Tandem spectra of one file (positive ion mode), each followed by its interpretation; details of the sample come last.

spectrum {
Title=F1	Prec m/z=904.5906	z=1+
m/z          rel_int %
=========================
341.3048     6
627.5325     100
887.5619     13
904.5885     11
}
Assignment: Likely formula C47H83O13P ([M+NH4]+, ion C47H87NO13P+). Confidence 0.99. Observed at 5.9 min.
Peak formulas, by exact mass: 341.3048 = C21H41O3+; 627.5325 = C41H71O4+; 887.5619 = C47H84O13P+ (NH3 lost); 904.5885 = precursor

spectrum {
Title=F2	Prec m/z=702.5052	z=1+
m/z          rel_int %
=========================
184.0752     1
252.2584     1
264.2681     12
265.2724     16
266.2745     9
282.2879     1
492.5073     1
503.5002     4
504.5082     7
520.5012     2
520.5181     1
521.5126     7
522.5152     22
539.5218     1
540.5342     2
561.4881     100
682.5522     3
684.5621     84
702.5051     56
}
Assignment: Fragments are those of a phosphatidylethanolamine. Mass fits PE 33:2, C38H72NO8P, as [M+H]+. Observed at 6.1 min.
Peak formulas, by exact mass: 264.2681 = C18H34N+; 561.4881 = C36H65O4+; 702.5051 = precursor

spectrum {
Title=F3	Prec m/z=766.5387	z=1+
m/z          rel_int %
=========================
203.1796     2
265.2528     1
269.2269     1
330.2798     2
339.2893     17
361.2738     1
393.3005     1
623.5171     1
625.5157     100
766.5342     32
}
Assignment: [M+H]+ of PE 38:5, C43H76NO8P (rule-based lipid annotation). Observed at 6.6 min.
Peak formulas, by exact mass: 339.2893 = C21H39O3+; 766.5342 = precursor

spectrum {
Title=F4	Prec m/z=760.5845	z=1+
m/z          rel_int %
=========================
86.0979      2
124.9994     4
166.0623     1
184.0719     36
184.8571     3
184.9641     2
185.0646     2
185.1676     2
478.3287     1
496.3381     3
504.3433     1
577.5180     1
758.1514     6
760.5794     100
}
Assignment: Fragments are those of a phosphatidylcholine. Mass fits PC 34:1, C42H82NO8P, as [M+H]+. Sum composition; the individual chains are not resolved. Observed at 6.7 min.
Peak formulas, by exact mass: 124.9994 = C2H6O4P+; 184.0719 = C9H12O4+•; 496.3381 = C24H51NO7P+; 760.5794 = precursor

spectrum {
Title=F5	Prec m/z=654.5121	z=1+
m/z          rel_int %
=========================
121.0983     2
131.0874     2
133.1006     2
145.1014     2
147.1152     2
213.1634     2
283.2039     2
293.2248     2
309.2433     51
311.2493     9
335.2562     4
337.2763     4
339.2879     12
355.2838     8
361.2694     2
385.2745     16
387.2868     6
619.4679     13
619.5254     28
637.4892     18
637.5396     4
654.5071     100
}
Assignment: Head-group and chain ions give diacylglycerol: DG 16:2_22:6, C41H64O5, [M+NH4]+. Observed at 6.5 min.
Peak formulas, by exact mass: 133.1006 = C10H13+; 213.1634 = C16H21+; 309.2433 = C19H33O3+; 335.2562 = C21H35O3+; 339.2879 = C21H39O3+; 355.2838 = C21H39O4+; 385.2745 = C25H37O3+; 654.5071 = precursor

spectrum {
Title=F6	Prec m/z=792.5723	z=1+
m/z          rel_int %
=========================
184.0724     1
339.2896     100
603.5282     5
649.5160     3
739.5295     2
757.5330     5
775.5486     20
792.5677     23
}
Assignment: Likely formula C42H79O10P ([M+NH4]+, ion C42H83NO10P+). Confidence 0.97. Observed at 5.6 min.
Peak formulas, by exact mass: 339.2896 = C21H39O3+; 775.5486 = C42H80O10P+ (NH3 lost); 792.5677 = precursor

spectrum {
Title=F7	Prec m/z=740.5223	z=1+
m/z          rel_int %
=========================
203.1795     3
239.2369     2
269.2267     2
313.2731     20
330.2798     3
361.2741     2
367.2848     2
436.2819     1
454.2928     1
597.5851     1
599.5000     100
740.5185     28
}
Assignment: PE 36:4, C41H74NO8P, [M+H]+; phosphatidylethanolamine by its class-specific fragments. Observed at 6.4 min.
Peak formulas, by exact mass: 313.2731 = C19H37O3+; 599.5000 = C39H67O4+; 740.5185 = precursor

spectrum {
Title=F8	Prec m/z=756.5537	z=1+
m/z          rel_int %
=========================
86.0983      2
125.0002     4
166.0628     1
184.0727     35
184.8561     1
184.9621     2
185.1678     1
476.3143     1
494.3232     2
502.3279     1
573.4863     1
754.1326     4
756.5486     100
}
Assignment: Fragments are those of a phosphatidylcholine. Mass fits PC 34:3, C42H78NO8P, as [M+H]+. Observed at 5.9 min.
Peak formulas, by exact mass: 125.0002 = C2H6O4P+; 184.0727 = C5H15NO4P+; 494.3232 = C24H49NO7P+; 756.5486 = precursor

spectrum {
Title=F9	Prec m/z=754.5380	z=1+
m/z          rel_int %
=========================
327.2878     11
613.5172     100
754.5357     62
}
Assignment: The ion is C42H77NO8P+. Confidence 1.00. Observed at 6.7 min.
Peak formulas, by exact mass: 327.2878 = C20H39O3+; 613.5172 = C40H69O4+; 754.5357 = precursor

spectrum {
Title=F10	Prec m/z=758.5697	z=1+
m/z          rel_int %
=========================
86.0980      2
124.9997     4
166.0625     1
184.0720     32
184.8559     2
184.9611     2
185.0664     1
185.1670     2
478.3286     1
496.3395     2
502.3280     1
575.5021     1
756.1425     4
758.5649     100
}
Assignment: Lipid: PC 34:2 (C42H80NO8P, [M+H]+). Only the total of carbons and double bonds is known. Observed at 6.3 min.
Peak formulas, by exact mass: 124.9997 = C2H6O4P+; 184.0720 = C9H12O4+•; 496.3395 = C24H51NO7P+; 758.5649 = precursor

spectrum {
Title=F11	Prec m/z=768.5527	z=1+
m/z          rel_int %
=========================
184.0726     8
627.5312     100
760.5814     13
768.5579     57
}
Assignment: The ion is C43H79NO8P+. Confidence 0.90. Observed at 6.7 min.
Peak formulas, by exact mass: 184.0726 = C5H15NO4P+; 627.5312 = C41H71O4+; 768.5579 = precursor

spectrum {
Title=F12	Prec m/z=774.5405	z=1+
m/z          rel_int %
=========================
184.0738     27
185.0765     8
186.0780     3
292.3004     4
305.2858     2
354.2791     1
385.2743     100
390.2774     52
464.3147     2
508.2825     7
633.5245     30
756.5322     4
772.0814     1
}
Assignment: The ion is C45H77NO7P+. Confidence 1.00. Observed at 6.7 min.
Peak formulas, by exact mass: 184.0738 = C5H15NO4P+; 508.2825 = C27H43NO6P+; 633.5245 = C43H69O3+

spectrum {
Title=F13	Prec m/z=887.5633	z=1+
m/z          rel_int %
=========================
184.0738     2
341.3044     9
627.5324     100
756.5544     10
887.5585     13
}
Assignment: Likely formula C47H83O13P ([M+H]+, ion C47H84O13P+). Confidence 0.91. Observed at 5.9 min.
Peak formulas, by exact mass: 341.3044 = C21H41O3+; 627.5324 = C41H71O4+; 887.5585 = precursor

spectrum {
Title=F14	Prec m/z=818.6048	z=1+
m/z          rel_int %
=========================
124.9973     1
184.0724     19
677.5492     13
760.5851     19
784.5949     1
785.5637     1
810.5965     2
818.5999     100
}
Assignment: ether phosphatidylcholine; PC O-40:7; C48H84NO7P; [M+H]+. Observed at 6.7 min.
Peak formulas, by exact mass: 184.0724 = C5H15NO4P+; 818.5999 = precursor

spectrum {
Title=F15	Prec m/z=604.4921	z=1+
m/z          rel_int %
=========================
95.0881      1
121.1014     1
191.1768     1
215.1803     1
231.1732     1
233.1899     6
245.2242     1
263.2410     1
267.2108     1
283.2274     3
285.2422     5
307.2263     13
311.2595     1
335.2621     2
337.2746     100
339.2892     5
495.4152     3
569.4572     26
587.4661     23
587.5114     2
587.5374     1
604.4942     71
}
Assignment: Head-group and chain ions give diacylglycerol: DG 16:3_18:2, C37H62O5, [M+NH4]+. Double-bond positions are not determined. Observed at 6.5 min.
Peak formulas, by exact mass: 233.1899 = C16H25O+; 285.2422 = C17H33O3+; 307.2263 = C19H31O3+; 337.2746 = C21H37O3+; 339.2892 = C21H39O3+; 569.4572 = C37H61O4+ (H2O + NH3 lost); 587.4661 = C37H63O5+ (NH3 lost); 604.4942 = precursor

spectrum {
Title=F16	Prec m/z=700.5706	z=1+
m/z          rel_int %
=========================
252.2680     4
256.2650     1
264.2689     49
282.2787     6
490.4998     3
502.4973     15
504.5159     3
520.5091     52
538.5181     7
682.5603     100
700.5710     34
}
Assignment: Lipid: HexCer 18:1;O2/16:0 (C40H77NO8, [M+H]+). Observed at 6.1 min.
Peak formulas, by exact mass: 252.2680 = C17H34N+; 264.2689 = C18H34N+; 282.2787 = C18H36NO+; 502.4973 = C34H64NO+; 520.5091 = C34H66NO2+; 538.5181 = C34H68NO3+; 682.5603 = C40H76NO7+ (H2O lost); 700.5710 = precursor

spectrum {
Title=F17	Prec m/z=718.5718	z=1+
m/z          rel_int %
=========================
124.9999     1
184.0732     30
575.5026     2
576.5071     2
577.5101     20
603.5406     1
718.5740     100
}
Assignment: ether phosphatidylcholine; PC O-32:1; C40H80NO7P; [M+H]+. Observed at 6.7 min.
Peak formulas, by exact mass: 184.0732 = C5H15NO4P+; 575.5026 = C37H67O4+; 718.5740 = precursor

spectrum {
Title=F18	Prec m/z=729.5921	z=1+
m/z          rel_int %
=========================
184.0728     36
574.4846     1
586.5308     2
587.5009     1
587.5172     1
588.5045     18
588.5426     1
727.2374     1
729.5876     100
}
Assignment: [M+H]+ of SM 36:2;O2, C41H81N2O6P (rule-based lipid annotation). Observed at 6.2 min.
Peak formulas, by exact mass: 184.0728 = C5H15NO4P+; 586.5308 = C35H73NO3P+; 729.5876 = precursor

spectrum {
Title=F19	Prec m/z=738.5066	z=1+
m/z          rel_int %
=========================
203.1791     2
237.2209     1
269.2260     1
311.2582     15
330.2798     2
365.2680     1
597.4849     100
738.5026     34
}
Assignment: Fragments are those of a phosphatidylethanolamine. Mass fits PE 36:5, C41H72NO8P, as [M+H]+. Observed at 5.9 min.
Peak formulas, by exact mass: 311.2582 = C19H35O3+; 738.5026 = precursor

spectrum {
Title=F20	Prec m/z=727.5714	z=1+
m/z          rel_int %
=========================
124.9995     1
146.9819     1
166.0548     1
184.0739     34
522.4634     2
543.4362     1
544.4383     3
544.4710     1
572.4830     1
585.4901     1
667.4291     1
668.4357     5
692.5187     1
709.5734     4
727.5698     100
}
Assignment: Lipid: SM 36:3;O2 (C41H79N2O6P, [M+H]+). Observed at 5.6 min.
Peak formulas, by exact mass: 184.0739 = C5H15NO4P+; 522.4634 = C29H65NO4P+; 727.5698 = precursor

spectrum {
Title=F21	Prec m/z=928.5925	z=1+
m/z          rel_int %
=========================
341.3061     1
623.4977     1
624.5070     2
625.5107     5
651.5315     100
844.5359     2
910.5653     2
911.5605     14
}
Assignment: [M+NH4]+ of PI 40:6, C49H83O13P (rule-based lipid annotation). Observed at 5.8 min.
Peak formulas, by exact mass: 911.5605 = C49H84O13P+ (NH3 lost)

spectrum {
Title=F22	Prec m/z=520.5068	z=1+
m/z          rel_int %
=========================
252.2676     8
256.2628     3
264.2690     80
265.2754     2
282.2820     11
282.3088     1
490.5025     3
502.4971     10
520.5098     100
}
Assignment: The ion is C34H66NO2+. Confidence 1.00. Observed at 6.8 min.
Peak formulas, by exact mass: 252.2676 = C17H34N+; 256.2628 = C16H34NO+; 264.2690 = C18H34N+; 502.4971 = C34H64NO+ (H2O lost); 520.5098 = precursor

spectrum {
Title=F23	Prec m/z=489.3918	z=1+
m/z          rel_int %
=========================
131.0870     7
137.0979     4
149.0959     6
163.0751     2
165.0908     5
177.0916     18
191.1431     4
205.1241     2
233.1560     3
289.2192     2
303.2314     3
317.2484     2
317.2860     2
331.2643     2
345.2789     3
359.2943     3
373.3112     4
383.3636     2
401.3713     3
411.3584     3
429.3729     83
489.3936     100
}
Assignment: The ion is C31H53O4+. Confidence 0.98. Observed at 5.7 min.
Peak formulas, by exact mass: 149.0959 = C10H13O+; 165.0908 = C10H13O2+; 177.0916 = C11H13O2+; 191.1431 = C13H19O+; 373.3112 = C25H41O2+; 429.3729 = C29H49O2+ (C2H4O2 lost); 489.3936 = precursor

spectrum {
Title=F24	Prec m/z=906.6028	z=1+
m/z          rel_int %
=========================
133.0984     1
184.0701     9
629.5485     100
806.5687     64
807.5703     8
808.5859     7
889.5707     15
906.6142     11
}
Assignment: The ion is C47H89NO13P+. Confidence 1.00. Observed at 6.2 min.
Peak formulas, by exact mass: 629.5485 = C41H73O4+; 806.5687 = C46H81NO8P+; 808.5859 = C46H83NO8P+ (CH6O5 lost); 906.6142 = precursor

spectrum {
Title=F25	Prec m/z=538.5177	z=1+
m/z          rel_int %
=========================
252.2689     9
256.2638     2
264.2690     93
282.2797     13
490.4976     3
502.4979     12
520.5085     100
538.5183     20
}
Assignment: Lipid: Cer 18:1;O2/16:0 (C34H67NO3, [M+H]+). Observed at 6.8 min.
Peak formulas, by exact mass: 252.2689 = C17H34N+; 264.2690 = C18H34N+; 282.2797 = C18H36NO+; 502.4979 = C34H64NO+ (2 H2O lost); 520.5085 = C34H66NO2+ (H2O lost); 538.5183 = precursor

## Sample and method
Source: Mus musculus
Sample metadata: material: liver tissue (pooled); method: positive mode; genotype: control (shLacz adenovirus); treatment: 5% ethanol diet, 10 days
Dataset: Metabolomics Workbench ST000674 - GNPS - Bmal1-ethanol based diet and liver injury
Keywords: Metabolomics Workbench, ST000674, MS analysis
Accession: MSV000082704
